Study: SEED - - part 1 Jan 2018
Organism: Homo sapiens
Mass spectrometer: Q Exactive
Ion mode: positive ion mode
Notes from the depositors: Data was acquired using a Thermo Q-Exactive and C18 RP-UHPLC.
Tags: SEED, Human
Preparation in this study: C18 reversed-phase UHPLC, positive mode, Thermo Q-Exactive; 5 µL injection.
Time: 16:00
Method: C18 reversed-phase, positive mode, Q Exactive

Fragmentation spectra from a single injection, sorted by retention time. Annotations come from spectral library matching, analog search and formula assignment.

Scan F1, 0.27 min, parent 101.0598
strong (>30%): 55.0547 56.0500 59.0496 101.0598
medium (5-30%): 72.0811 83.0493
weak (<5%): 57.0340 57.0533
Ion C5H9O2+, likely [M+H]+ of C5H8O2; structure open.
Assigned peaks: 101.0598 C5H9O2+ precursor; 83.0493 C5H7O+ loss of H2O; 59.0496 C3H7O+ loss of C2H2O; 55.0547 C4H7+ loss of CH2O2
Chance of each structure for C5H8O2 [M+H]+: 5-valerolactone, O=C1CCCCO1: 0.25; 4-pentenoic acid, C=CCCC(=O)O: 0.05; Gamma-Valerolactone, CC1CCC(=O)O1: 0.05; Glutaraldehyde, O=CCCCC=O: 0.03; other: 0.62

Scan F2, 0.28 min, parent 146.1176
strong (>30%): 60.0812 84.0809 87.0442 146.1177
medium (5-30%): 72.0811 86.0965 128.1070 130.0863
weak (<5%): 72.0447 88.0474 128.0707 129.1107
Composition C7H16NO2+; not identified further.
Assigned peaks: 146.1177 C7H16NO2+ precursor; 130.0863 C6H12NO2+ loss of CH4; 128.1070 C7H14NO+ loss of H2O; 87.0442 C4H7O2+ loss of C3H9N; 86.0965 C5H12N+ loss of C2H4O2; 84.0809 C5H10N+ loss of C2H6O2; 72.0811 C4H10N+ loss of C3H6O2; 60.0812 C3H10N+ loss of C4H6O2

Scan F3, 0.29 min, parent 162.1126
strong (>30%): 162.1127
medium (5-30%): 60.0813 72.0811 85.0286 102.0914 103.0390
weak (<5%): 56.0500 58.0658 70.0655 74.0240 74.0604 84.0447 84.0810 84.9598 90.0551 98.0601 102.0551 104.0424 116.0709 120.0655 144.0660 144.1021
Composition C7H16NO3+; not identified further.
Assigned peaks: 162.1127 C7H16NO3+ precursor; 144.1021 C7H14NO2+ loss of H2O; 120.0655 C4H10NO3+ loss of C3H6; 116.0709 C5H10NO2+ loss of C2H6O; 103.0390 C4H7O3+ loss of C3H9N; 102.0914 C5H12NO+ loss of C2H4O2; 102.0551 C4H8NO2+ loss of C3H8O; 98.0601 C5H8NO+ loss of C2H8O2; 90.0551 C3H8NO2+ loss of C4H8O; 85.0286 C4H5O2+ loss of C3H11NO; 84.0810 C5H10N+ loss of C2H6O3; 74.0604 C3H8NO+ loss of C4H8O2; 72.0811 C4H10N+ loss of C3H6O3; 60.0813 C3H10N+; 56.0500 C3H6N+

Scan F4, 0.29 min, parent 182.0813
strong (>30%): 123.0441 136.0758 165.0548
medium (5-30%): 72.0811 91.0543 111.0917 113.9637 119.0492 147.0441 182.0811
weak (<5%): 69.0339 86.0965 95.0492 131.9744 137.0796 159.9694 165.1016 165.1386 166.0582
Neutral formula C9H11NO3 ([M+H]+); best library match Tyrosine, SMILES c1cc(O)ccc1CC(N)C(=O)O. Compound class: Organic acids and derivatives / Carboxylic acids and derivatives.
Assigned peaks: 182.0811 C9H12NO3+ precursor; 165.0548 C9H9O3+ loss of NH3; 147.0441 C9H7O2+ loss of H2O + NH3; 136.0758 C8H10NO+ loss of CH2O2; 123.0441 C7H7O2+ loss of C2H5NO; 119.0492 C8H7O+ loss of CH5NO2; 95.0492 C6H7O+ loss of C3H5NO2; 91.0543 C7H7+ loss of C2H5NO3

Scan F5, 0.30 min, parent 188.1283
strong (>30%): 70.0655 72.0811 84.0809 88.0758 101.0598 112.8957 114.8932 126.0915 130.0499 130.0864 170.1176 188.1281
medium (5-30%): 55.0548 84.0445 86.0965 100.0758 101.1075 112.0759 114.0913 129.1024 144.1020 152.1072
Ion C9H18NO3+, likely [M+H]+ of C9H17NO3; structure open.
Assigned peaks: 188.1281 C9H18NO3+ precursor; 170.1176 C9H16NO2+ loss of H2O; 152.1072 C9H14NO+ loss of 2 H2O; 144.1020 C7H14NO2+ loss of C2H4O; 130.0864 C6H12NO2+ loss of C3H6O; 130.0499 C5H8NO3+ loss of C4H10; 126.0915 C7H12NO+ loss of C2H6O2; 114.0913 C6H12NO+ loss of C3H6O2; 112.0759 C6H10NO+ loss of C3H8O2; 101.0598 C5H9O2+ loss of C4H9NO; 100.0758 C5H10NO+ loss of C4H8O2; 88.0758 C4H10NO+; 86.0965 C5H12N+; 84.0809 C5H10N+; 84.0445 C4H6NO+; 72.0811 C4H10N+; 70.0655 C4H8N+; 55.0548 C4H7+
